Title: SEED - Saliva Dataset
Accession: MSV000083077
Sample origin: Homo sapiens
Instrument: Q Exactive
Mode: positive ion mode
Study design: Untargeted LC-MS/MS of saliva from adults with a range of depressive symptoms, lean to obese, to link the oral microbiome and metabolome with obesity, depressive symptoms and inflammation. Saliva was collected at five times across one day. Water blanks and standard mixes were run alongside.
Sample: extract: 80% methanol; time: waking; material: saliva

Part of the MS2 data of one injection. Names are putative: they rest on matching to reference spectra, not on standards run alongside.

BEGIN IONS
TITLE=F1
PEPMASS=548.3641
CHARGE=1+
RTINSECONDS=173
548.357 5
429.146 5
177.112 23 C8H17O4+
133.086 65 C6H13O3+
130.021 4
89.060 100 C4H9O2+
87.044 5 C4H7O2+
70.065 19
END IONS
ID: Likely formula C24H50O12 ([M+NH4]+, ion C24H54NO12+). Estimated probability 0.92.
Chance of each structure for C24H50O12 [M+NH4]+: 13% CCOCCOCCOCCOCCOCCOCCOCCOCCOCCOCCOCCO (in silico) | 87% something else

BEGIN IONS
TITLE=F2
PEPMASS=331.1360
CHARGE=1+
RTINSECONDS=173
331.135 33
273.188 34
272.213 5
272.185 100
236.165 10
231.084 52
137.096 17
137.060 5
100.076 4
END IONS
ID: Unknown.

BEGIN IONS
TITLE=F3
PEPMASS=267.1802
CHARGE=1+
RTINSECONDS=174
147.101 11 C7H15O3+ (loss of C5H12O3)
133.086 24 C6H13O3+ (loss of C6H14O3)
103.075 16 C5H11O2+ (loss of C7H16O4)
89.060 100 C4H9O2+ (loss of C8H18O4)
87.044 4 C4H7O2+ (loss of C8H20O4)
59.050 44 C3H7O+
END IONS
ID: Likely formula C12H26O6 ([M+H]+, ion C12H27O6+). Estimated probability 1.00.
Chance of each structure for C12H26O6 [M+H]+: 8% CC(O)COCCOCCOCCOCC(C)O | 5% CC(CO)OCCOCCOCCOC(C)CO | 5% OCCCOCCOCCOCCOCCCO | 4% CC(CO)OCC(C)OCCOCCOCCO (in silico) | 3% CC(O)COC(C)COCCOCCOCCO (in silico) | 75% something else

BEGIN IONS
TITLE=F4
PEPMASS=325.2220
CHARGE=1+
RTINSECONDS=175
161.117 4 C8H17O3+ (loss of C7H16O4)
147.102 28 C7H15O3+ (loss of C8H18O4)
133.086 23 C6H13O3+ (loss of C9H20O4)
103.075 49 C5H11O2+
101.060 8 C5H9O2+
89.060 88 C4H9O2+
87.044 7 C4H7O2+
59.050 100 C3H7O+
END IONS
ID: Likely formula C15H32O7 ([M+H]+, ion C15H33O7+). Estimated probability 0.99.
Chance of each structure for C15H32O7 [M+H]+: 6% OCCCOCCCOCCCOCCOCCOCCO (in silico) | 5% CCOCCOCCOCCOCCOCCOCCOC | 3% COCCOCCCOCCOCCOCCOCCOC (in silico) | 86% something else

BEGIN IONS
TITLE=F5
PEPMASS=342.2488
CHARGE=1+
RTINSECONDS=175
325.222 23 C15H33O7+ (loss of NH3)
205.143 7
191.128 6
161.117 10 C8H17O3+ (loss of C7H19NO4)
147.101 49 C7H15O3+ (loss of C8H21NO4)
133.086 23 C6H13O3+
117.091 4 C6H13O2+
103.075 63 C5H11O2+
101.060 13 C5H9O2+
89.060 100 C4H9O2+
87.044 9 C4H7O2+
59.050 92 C3H7O+
END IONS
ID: Likely formula C15H32O7 ([M+NH4]+, ion C15H36NO7+). Estimated probability 1.00.
Chance of each structure for C15H32O7 [M+NH4]+: 11% CCOCCOCCOCCOCCOCCOCCOC | 8% COCCOCCCOCCOCCOCCOCCOC (in silico) | 3% OCCCOCCCOCCCOCCOCCOCCO (in silico) | 78% something else

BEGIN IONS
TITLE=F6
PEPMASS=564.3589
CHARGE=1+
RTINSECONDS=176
177.112 12 C8H17O4+ (piece *CCOCCOCCOCCO)
133.086 54 C6H13O3+ (piece *CCOCCOCCO)
89.060 100 C4H9O2+ (piece *CCOCCO)
87.044 11 C4H7O2+
END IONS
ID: [M+NH4]+, C24H50O13, OCCOCCOCCOCCOCCOCCOCCOCCOCCOCCOCCOCCO, dodecaethylene glycol [level 2]

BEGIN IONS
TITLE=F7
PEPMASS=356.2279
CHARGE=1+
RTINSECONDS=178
133.086 7 C6H13O3+
101.060 20 C5H9O2+
89.060 12 C4H9O2+
87.044 100 C4H7O2+
END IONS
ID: Likely formula C15H30O8 ([M+NH4]+, ion C15H34NO8+). Estimated probability 0.97.

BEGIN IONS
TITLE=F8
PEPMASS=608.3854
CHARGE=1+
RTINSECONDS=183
177.112 14 C8H17O4+
133.086 56 C6H13O3+
89.060 100 C4H9O2+
87.044 13 C4H7O2+
END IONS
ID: Tentative: HO-PEG13-OH (C26H54O14, [M+NH4]+), OCCOCCOCCOCCOCCOCCOCCOCCOCCOCCOCCOCCOCCO, or a close isomer.

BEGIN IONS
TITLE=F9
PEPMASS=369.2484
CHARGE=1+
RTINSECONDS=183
191.128 4 C9H19O4+ (loss of C8H18O4)
147.102 25 C7H15O3+
133.086 26 C6H13O3+
103.075 35 C5H11O2+
101.060 9 C5H9O2+
89.060 100 C4H9O2+
87.044 14 C4H7O2+
59.050 65 C3H7O+
END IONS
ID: Likely formula C17H36O8 ([M+H]+, ion C17H37O8+). Class: Organooxygen compounds. Estimated probability 0.98.

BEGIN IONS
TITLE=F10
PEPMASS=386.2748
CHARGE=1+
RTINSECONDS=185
369.249 9 C17H37O8+ (loss of NH3)
205.143 5 C10H21O4+ (loss of C7H19NO4)
191.128 9 C9H19O4+ (loss of C8H21NO4)
161.117 7 C8H17O3+
147.102 29 C7H15O3+
133.086 44 C6H13O3+
103.075 33 C5H11O2+
101.060 8 C5H9O2+
89.060 100 C4H9O2+
87.044 8 C4H7O2+
59.050 52 C3H7O+
END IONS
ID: Likely formula C17H36O8 ([M+NH4]+, ion C17H40NO8+). Estimated probability 0.99.

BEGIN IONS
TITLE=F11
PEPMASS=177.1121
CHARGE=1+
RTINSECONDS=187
177.114 9 C8H17O4+ precursor
172.953 18
159.117 7
159.080 8
149.097 7
149.060 18
135.081 8
131.086 8
131.049 6
121.065 19
119.049 17
107.085 6
106.041 8
91.054 8 C7H7+ (loss of CH10O4)
89.060 100 C4H9O2+ (loss of C4H8O2)
73.029 40 C3H5O2+ (loss of C5H12O2)
59.050 8 C3H7O+ (loss of C5H10O3)
58.066 7
END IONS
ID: Composition C8H17O4+; not identified further. Estimated probability 0.98.

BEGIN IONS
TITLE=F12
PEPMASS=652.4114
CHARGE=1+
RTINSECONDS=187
177.112 14 C8H17O4+
133.086 58 C6H13O3+
89.060 100 C4H9O2+
87.044 14 C4H7O2+
END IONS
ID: Formula C28H58O15, ion [M+NH4]+. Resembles HO-PEG14-OH (OCCOCCOCCOCCOCCOCCOCCOCCOCCOCCOCCOCCOCCOCCO) but not peak for peak; possibly an isomer.

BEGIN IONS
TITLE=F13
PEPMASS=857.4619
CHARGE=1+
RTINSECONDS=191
524.308 10
425.238 15
423.296 7
312.155 18 C14H22N3O5+
310.212 44 C16H28N3O3+
215.102 10 C9H15N2O4+
213.160 6 C11H21N2O2+
212.147 5
211.144 100 C11H19N2O2+
187.108 14 C8H15N2O3+
185.165 12 C10H21N2O+
183.149 69 C10H19N2O+
86.097 13 C5H12N+
72.081 11 C4H10N+
70.065 73 C4H8N+
END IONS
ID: Likely formula C38H64N8O14 ([M+H]+, ion C38H65N8O14+). Estimated probability 0.99.

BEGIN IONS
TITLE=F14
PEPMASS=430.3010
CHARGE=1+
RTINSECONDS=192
413.274 5 C19H41O9+ (loss of NH3)
216.123 8 C10H18NO4+
191.128 9 C9H19O4+
177.112 10 C8H17O4+
147.101 23 C7H15O3+
133.086 47 C6H13O3+
103.075 25 C5H11O2+
101.060 7 C5H9O2+
89.060 100 C4H9O2+
87.044 10 C4H7O2+
70.065 6
59.050 30 C3H7O+
END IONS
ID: Likely formula C19H40O9 ([M+NH4]+, ion C19H44NO9+). Estimated probability 0.96.

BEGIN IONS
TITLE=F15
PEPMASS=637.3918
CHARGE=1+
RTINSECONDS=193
524.307 5 C25H42N5O7+ (loss of C6H11NO)
425.239 12 C20H33N4O6+
423.297 4
379.234 4
312.155 12 C14H22N3O5+
310.212 38 C16H28N3O3+
282.217 4 C15H28N3O2+
215.103 9 C9H15N2O4+
212.148 5
211.144 100 C11H19N2O2+
187.108 16 C8H15N2O3+
185.165 7 C10H21N2O+
183.149 68 C10H19N2O+
86.096 7 C5H12N+
72.081 12 C4H10N+
70.065 73 C4H8N+
END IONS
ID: Likely formula C31H52N6O8 ([M+H]+, ion C31H53N6O8+). Estimated probability 0.99.

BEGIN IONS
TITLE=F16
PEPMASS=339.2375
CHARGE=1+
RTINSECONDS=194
161.117 6 C8H17O3+ (loss of C8H18O4)
147.102 12 C7H15O3+ (loss of C9H20O4)
117.091 10 C6H13O2+
103.075 41 C5H11O2+
101.060 7 C5H9O2+
89.060 36 C4H9O2+
59.050 100 C3H7O+
57.034 4 C3H5O+
END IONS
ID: Likely formula C16H34O7 ([M+H]+, ion C16H35O7+). Estimated probability 0.98.

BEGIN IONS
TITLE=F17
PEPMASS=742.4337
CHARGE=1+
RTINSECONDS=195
528.339 8
524.307 8
425.239 14
423.297 6
312.155 17 C14H22N3O5+
310.212 45 C16H28N3O3+
282.217 6 C15H28N3O2+
215.103 10 C9H15N2O4+
213.160 8 C11H21N2O2+
211.144 100 C11H19N2O2+
187.108 16 C8H15N2O3+
185.165 13 C10H21N2O+
183.149 69 C10H19N2O+
133.086 7 C6H13O3+
89.060 16 C4H9O2+
86.096 11 C5H12N+
72.081 10 C4H10N+
70.065 76 C4H8N+
END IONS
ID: Likely formula C34H59N7O11 ([M+H]+, ion C34H60N7O11+). Estimated probability 1.00.

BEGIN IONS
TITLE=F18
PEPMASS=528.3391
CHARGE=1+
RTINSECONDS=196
423.298 6 C22H39N4O4+ (loss of C3H7NO3)
310.212 46 C16H28N3O3+
219.133 4
213.159 12 C11H21N2O2+
211.144 100 C11H19N2O2+
185.165 16 C10H21N2O+
183.149 71 C10H19N2O+
89.060 10
86.096 17 C5H12N+
72.081 5 C4H10N+
70.065 64 C4H8N+
END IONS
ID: Likely formula C25H45N5O7 ([M+H]+, ion C25H46N5O7+). Estimated probability 1.00.

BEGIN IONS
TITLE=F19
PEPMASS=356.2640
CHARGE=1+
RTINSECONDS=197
298.202 4
250.154 5
227.068 4
191.803 4
147.101 50 C7H15O3+
133.086 17 C6H13O3+
117.091 4 C6H13O2+
103.075 50 C5H11O2+
101.060 25 C5H9O2+
89.060 100 C4H9O2+
87.044 30 C4H7O2+
73.065 6 C4H9O+
59.050 66 C3H7O+
END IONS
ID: Likely formula C16H34O7 ([M+NH4]+, ion C16H38NO7+). Estimated probability 0.94.

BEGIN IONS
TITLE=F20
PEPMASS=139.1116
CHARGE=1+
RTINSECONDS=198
139.112 100 C9H15O+ precursor
121.101 41 C9H13+ (loss of H2O)
111.117 4 C8H15+ (loss of CO)
97.101 7 C7H13+ (loss of C2H2O)
97.065 17 C6H9O+ (loss of C3H6)
95.085 39 C7H11+ (loss of C2H4O)
93.070 39 C7H9+ (loss of C2H6O)
83.049 11 C5H7O+ (loss of C4H8)
81.070 37 C6H9+ (loss of C3H6O)
79.054 15 C6H7+ (loss of C3H8O)
74.097 7
69.070 46 C5H9+ (loss of C4H6O)
69.034 4 C4H5O+ (loss of C5H10)
67.055 13 C5H7+ (loss of C4H8O)
57.034 4 C3H5O+ (loss of C6H10)
56.965 6
55.055 14 C4H7+ (loss of C5H8O)
55.018 4 C3H3O+ (loss of C6H12)
END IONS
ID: Composition C9H15O+; not identified further. Estimated probability 1.00.
